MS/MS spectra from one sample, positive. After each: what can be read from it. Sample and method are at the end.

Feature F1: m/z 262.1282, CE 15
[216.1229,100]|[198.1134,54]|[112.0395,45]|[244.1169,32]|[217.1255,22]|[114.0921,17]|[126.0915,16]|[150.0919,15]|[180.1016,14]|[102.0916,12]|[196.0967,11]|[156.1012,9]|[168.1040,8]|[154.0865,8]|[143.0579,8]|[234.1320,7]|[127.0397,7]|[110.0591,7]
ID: Ion formula C11H20NO6+; adduct and structure open. Likely class: Carboxylic acids and derivatives. (p = 0.99). RT = 8.8 min.
Possible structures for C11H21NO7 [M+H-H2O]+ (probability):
  0.14 CC(C)C(NCC(=O)C(O)C(O)C(O)CO)C(=O)O
  0.08 N-(1-deoxy-fructopyranos-1-yl)-valine betaine, CC(C)C(NCC1(O)OCC(O)C(O)C1O)C(=O)O
  0.07 N-(1-Deoxy-1-fructosyl)valine, CC(C)C(NCC1(O)OC(CO)C(O)C1O)C(=O)O
  0.71 none of these
Assigned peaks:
  m/z 244.1169 C11H18NO5+ (H2O lost)
  m/z 216.1229 C10H18NO4+ (CH2O2 lost)
  m/z 198.1134 C10H16NO3+ (CH2O2 + H2O lost)
  m/z 196.0967 C10H14NO3+ (CH6O3 lost)
  m/z 180.1016 C10H14NO2+ (CH6O4 lost)
  m/z 156.1012 C8H14NO2+
  m/z 154.0865 C8H12NO2+
  m/z 150.0919 C9H12NO+
  m/z 127.0397 C6H7O3+
  m/z 126.0915 C7H12NO+
  m/z 114.0921 C6H12NO+
  m/z 112.0395 C5H6NO2+
  m/z 110.0591 C6H8NO+
  m/z 102.0916 C5H12NO+

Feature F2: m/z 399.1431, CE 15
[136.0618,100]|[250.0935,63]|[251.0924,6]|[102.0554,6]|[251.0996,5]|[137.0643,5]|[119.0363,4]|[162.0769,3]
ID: Ion formula C15H23N6O5S+; adduct and structure open. Likely class: 5'-deoxyribonucleosides. (p = 1.00). RT = 13.1 min.
Assigned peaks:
  m/z 250.0935 C10H12N5O3+
  m/z 136.0618 C5H6N5+
  m/z 102.0554 C4H8NO2+

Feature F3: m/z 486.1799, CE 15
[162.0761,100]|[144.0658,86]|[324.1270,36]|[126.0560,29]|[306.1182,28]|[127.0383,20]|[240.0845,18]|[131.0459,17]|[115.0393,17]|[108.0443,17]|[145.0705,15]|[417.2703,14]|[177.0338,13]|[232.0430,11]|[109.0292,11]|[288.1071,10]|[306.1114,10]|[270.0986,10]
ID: Ion formula C18H32NO14+; adduct and structure open. (p = 0.98). RT = 12.6 min.
Assigned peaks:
  m/z 306.1182 C12H20NO8+
  m/z 306.1114 C16H18O6+•
  m/z 288.1071 C12H18NO7+
  m/z 162.0761 C6H12NO4+
  m/z 144.0658 C6H10NO3+
  m/z 127.0383 C6H7O3+
  m/z 126.0560 C6H8NO2+
  m/z 115.0393 C5H7O3+
  m/z 109.0292 C6H5O2+
  m/z 108.0443 C6H6NO+

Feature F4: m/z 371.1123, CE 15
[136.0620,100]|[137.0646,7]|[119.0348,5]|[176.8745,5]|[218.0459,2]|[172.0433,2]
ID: C13H19N6O5S+; most likely C13H18N6O5S as [M+H]+. No structure assigned. Likely class: 5'-deoxyribonucleosides. (p = 1.00). RT = 10.0 min.
Possible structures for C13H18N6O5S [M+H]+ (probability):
  0.55 s-adenosyl-l-cysteine, Nc1ncnc2c1ncn2C1OC(CSCC(N)C(=O)O)C(O)C1O
  0.45 none of these
Assigned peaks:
  m/z 136.0620 C5H6N5+

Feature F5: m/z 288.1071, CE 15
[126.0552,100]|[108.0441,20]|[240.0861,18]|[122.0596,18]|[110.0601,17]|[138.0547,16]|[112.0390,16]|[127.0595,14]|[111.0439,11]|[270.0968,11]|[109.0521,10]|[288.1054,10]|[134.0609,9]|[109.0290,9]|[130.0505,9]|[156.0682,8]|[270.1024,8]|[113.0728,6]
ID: Ion formula C12H18NO7+; adduct and structure open. (p = 0.99). RT = 11.9 min.
Assigned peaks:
  m/z 288.1054 C12H18NO7+ (precursor)
  m/z 270.0968 C12H16NO6+ (H2O lost)
  m/z 240.0861 C11H14NO5+ (CH4O2 lost)
  m/z 138.0547 C7H8NO2+
  m/z 134.0609 C8H8NO+
  m/z 130.0505 C5H8NO3+
  m/z 126.0552 C6H8NO2+
  m/z 122.0596 C7H8NO+
  m/z 112.0390 C5H6NO2+
  m/z 111.0439 C6H7O2+
  m/z 110.0601 C6H8NO+
  m/z 109.0521 C6H7NO+•
  m/z 109.0290 C6H5O2+
  m/z 108.0441 C6H6NO+

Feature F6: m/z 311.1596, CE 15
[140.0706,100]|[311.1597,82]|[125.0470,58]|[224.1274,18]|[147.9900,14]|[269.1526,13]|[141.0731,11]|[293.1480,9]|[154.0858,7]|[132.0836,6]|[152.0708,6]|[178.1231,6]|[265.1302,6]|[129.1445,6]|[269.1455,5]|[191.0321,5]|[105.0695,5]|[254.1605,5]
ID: C15H23N2O5+; most likely C15H22N2O5 as [M+H]+. No structure assigned. Likely class: Carboxylic acids and derivatives. (p = 0.83). RT = 8.4 min.
Assigned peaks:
  m/z 311.1597 C15H23N2O5+ (precursor)
  m/z 293.1480 C15H21N2O4+ (H2O lost)
  m/z 224.1274 C12H18NO3+ (C3H5NO2 lost)
  m/z 178.1231 C11H16NO+
  m/z 154.0858 C8H12NO2+
  m/z 152.0708 C8H10NO2+
  m/z 140.0706 C7H10NO2+
  m/z 125.0470 C6H7NO2+•
  m/z 105.0695 C8H9+

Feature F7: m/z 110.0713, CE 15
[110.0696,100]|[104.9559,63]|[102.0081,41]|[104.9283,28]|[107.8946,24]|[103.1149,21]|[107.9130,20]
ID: Unassigned. RT = 10.6 min

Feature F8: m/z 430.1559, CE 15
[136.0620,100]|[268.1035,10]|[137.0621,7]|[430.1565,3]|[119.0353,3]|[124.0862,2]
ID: C16H24N5O9+; most likely C16H23N5O9 as [M+H]+. No structure assigned. Likely class: Purine nucleosides. (p = 0.98). RT = 8.3 min.
Possible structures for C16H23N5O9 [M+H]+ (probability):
  0.22 Nc1ncnc2c1ncn2C1OC(CO)C(OC2OC(CO)C(O)C(O)C2O)C1O
  0.13 Nc1ncnc2c1ncn2C1OC(COC2OC(CO)C(O)C(O)C2O)C(O)C1O (in silico)
  0.65 none of these
Assigned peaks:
  m/z 430.1565 C16H24N5O9+ (precursor)
  m/z 268.1035 C10H14N5O4+
  m/z 136.0620 C5H6N5+

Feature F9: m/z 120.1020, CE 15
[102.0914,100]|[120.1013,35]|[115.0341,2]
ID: Ion formula C5H14NO2+; adduct and structure open. (p = 0.92). RT = 8.1 min.
Assigned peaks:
  m/z 120.1013 C5H14NO2+ (precursor)
  m/z 102.0914 C5H12NO+ (H2O lost)

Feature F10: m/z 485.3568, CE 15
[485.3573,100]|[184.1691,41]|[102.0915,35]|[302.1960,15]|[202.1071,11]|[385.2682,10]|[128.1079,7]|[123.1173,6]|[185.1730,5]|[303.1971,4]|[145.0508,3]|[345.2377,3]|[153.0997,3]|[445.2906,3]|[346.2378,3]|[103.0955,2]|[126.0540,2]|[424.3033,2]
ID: C26H49N2O6+; most likely C26H48N2O6 as [M+H]+. No structure assigned. (p = 0.95). RT = 1.4 min.
Possible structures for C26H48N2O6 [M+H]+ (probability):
  0.49 CC1(C)CC(OC(=O)CCC(=O)OC2CC(C)(C)N(CCO)C(C)(C)C2)CC(C)(C)N1CCO
  0.05 CCON1C(C)(C)CC(OC(=O)CCC(=O)OC2CC(C)(C)N(OCC)C(C)(C)C2)CC1(C)C
  0.46 none of these
Assigned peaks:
  m/z 485.3573 C26H49N2O6+ (precursor)
  m/z 385.2682 C20H37N2O5+
  m/z 345.2377 C17H33N2O5+
  m/z 302.1960 C15H28NO5+
  m/z 202.1071 C9H16NO4+
  m/z 184.1691 C11H22NO+
  m/z 128.1079 C7H14NO+
  m/z 126.0540 C6H8NO2+
  m/z 123.1173 C9H15+
  m/z 102.0915 C5H12NO+

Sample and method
Mass spectrometer: Waters SYNAPT G2-S
